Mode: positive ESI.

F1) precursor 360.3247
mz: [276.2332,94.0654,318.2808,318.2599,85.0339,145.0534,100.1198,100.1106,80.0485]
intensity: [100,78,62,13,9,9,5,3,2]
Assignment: Likely formula C24H41NO ([M+H]+, ion C24H42NO+). Class: Benzene and substituted derivatives. Eluted at 12.8 min.
Possible structures for C24H41NO [M+H]+ (probability): CCCCCCCCCCCC(=O)Nc1c(C(C)C)cccc1C(C)C (in silico): 17%; something else: 83%
Assigned peaks: 318.2808: C21H36NO+; 276.2332: C18H30NO+; 94.0654: C6H8N+

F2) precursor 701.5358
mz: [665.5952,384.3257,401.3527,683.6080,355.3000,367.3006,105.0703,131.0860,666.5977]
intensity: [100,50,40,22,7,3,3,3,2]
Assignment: No annotation. Eluted at 12.1 min.

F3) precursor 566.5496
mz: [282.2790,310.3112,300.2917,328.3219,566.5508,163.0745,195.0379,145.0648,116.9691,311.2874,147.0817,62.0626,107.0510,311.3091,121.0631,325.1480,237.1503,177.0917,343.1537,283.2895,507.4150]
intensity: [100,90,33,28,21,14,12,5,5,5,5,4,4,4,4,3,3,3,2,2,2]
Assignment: Likely formula C36H71NO3 ([M+H]+, ion C36H72NO3+). Class: Fatty Acyls. Eluted at 12.3 min.
Possible structures for C36H71NO3 [M+H]+ (probability): N-hexadecanoyl-N-(2-hydroxyethyl)octadecanamide, CCCCCCCCCCCCCCCCCC(=O)N(CCO)C(=O)CCCCCCCCCCCCCCC: 6%; CCCCCCCCCCCCCCCCCC(=O)NCCOC(=O)CCCCCCCCCCCCCCC (in silico): 3%; CCCCCCCCCCCCCCCCCC(=O)OCCNC(=O)CCCCCCCCCCCCCCC (in silico): 3%; something else: 88%
Assigned peaks: 566.5508: C36H72NO3+ (precursor); 328.3219: C20H42NO2+; 310.3112: C20H40NO+; 300.2917: C18H38NO2+; 282.2790: C18H36NO+; 147.0817: C10H11O+

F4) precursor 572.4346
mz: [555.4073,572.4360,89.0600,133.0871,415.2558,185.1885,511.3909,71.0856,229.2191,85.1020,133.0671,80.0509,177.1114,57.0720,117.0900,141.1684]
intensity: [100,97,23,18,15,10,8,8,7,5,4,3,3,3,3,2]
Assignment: Likely formula C28H58O10 ([M+NH4]+, ion C28H62NO10+). Class: Organooxygen compounds. Eluted at 13.3 min.
Possible structures for C28H58O10 [M+NH4]+ (probability): CCCCCCCCCCOCCOCCOCCOCCOCCOCCOCCOCCOCCO: 52%; CC(C)CCCCCCCOCCOCCOCCOCCOCCOCCOCCOCCOCCO: 6%; something else: 42%
Assigned peaks: 572.4360: C28H62NO10+ (precursor); 555.4073: C28H59O10+; 415.2558: C18H39O10+; 133.0871: C6H13O3+; 89.0600: C4H9O2+; 85.1020: C6H13+; 71.0856: C5H11+

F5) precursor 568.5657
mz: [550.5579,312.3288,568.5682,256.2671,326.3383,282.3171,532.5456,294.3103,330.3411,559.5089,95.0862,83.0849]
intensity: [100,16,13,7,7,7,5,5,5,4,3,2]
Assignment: Likely formula C36H73NO3 ([M+H]+, ion C36H74NO3+). Class: Sphingolipids. Eluted at 12.0 min.
Assigned peaks: 568.5682: C36H74NO3+ (precursor); 550.5579: C36H72NO2+; 532.5456: C36H70NO+; 312.3288: C20H42NO+; 282.3171: C19H40N+

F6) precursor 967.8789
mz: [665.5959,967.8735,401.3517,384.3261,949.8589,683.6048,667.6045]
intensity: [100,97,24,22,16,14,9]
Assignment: Not annotated. Eluted at 13.0 min.

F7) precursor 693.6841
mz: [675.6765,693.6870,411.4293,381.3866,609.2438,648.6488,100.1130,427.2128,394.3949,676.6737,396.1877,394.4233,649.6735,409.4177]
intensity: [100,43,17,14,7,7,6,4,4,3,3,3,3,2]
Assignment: Level 4: C44H88N2O3 | [M+H]+. Eluted at 12.6 min.
Assigned peaks: 693.6870: C44H89N2O3+ (precursor); 675.6765: C44H87N2O2+; 411.4293: C26H55N2O+; 381.3866: C24H49N2O+; 100.1130: C6H14N+

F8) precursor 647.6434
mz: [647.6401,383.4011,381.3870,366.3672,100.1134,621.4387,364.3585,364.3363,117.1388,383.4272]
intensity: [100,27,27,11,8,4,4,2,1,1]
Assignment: Likely formula C42H82N2O2 ([M+H]+, ion C42H83N2O2+). Class: Fatty Acyls. Eluted at 11.9 min.
Possible structures for C42H82N2O2 [M+H]+ (probability): CCCCCCCCC=CCCCCCCCC(=O)NCCCCC(C)NC(=O)CCCCCCCCCCCCCCCCC: 20%; CCCCCCCCC=CCCCCCCCC(=O)NCCCCCCNC(=O)CCCCCCCCCCCCCCCCC (in silico): 13%; something else: 67%
Assigned peaks: 647.6401: C42H83N2O2+ (precursor); 383.4011: C24H51N2O+; 381.3870: C24H49N2O+; 364.3585: C24H46NO+; 100.1134: C6H14N+

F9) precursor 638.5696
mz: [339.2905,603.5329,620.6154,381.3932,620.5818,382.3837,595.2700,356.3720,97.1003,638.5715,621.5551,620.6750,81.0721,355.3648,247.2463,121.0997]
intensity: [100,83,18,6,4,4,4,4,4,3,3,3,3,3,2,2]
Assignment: Lipid: DG 18:1_18:1 (C39H72O5, [M+NH4]+). Eluted at 12.0 min.
Assigned peaks: 638.5715: C39H76NO5+ (precursor); 603.5329: C39H71O4+; 339.2905: C21H39O3+

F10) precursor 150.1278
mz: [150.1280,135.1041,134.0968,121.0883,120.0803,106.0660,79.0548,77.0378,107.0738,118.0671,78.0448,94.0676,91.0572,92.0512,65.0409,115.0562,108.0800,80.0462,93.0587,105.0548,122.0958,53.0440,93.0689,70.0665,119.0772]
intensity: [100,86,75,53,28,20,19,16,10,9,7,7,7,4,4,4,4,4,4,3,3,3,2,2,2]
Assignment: Composition C10H16N+; not identified further. Eluted at 11.9 min.
Assigned peaks: 150.1280: C10H16N+ (precursor); 135.1041: C9H13N+•; 134.0968: C9H12N+; 121.0883: C8H11N+•; 120.0803: C8H10N+; 107.0738: C7H9N+•; 106.0660: C7H8N+; 79.0548: C6H7+; 77.0378: C6H5+

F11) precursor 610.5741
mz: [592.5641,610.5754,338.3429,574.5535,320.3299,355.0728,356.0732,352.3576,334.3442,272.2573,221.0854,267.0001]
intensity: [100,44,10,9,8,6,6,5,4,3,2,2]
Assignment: Likely formula C38H75NO4 ([M+H]+, ion C38H76NO4+). Eluted at 11.9 min.
Assigned peaks: 610.5754: C38H76NO4+ (precursor); 592.5641: C38H74NO3+; 574.5535: C38H72NO2+; 352.3576: C23H46NO+; 338.3429: C22H44NO+; 320.3299: C22H42N+

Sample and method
Instrument: TripleTOF 5600
Method: positive mode, TripleTOF 5600
Run type: pooled QC
Data set: Nitrogen deposition soil samples
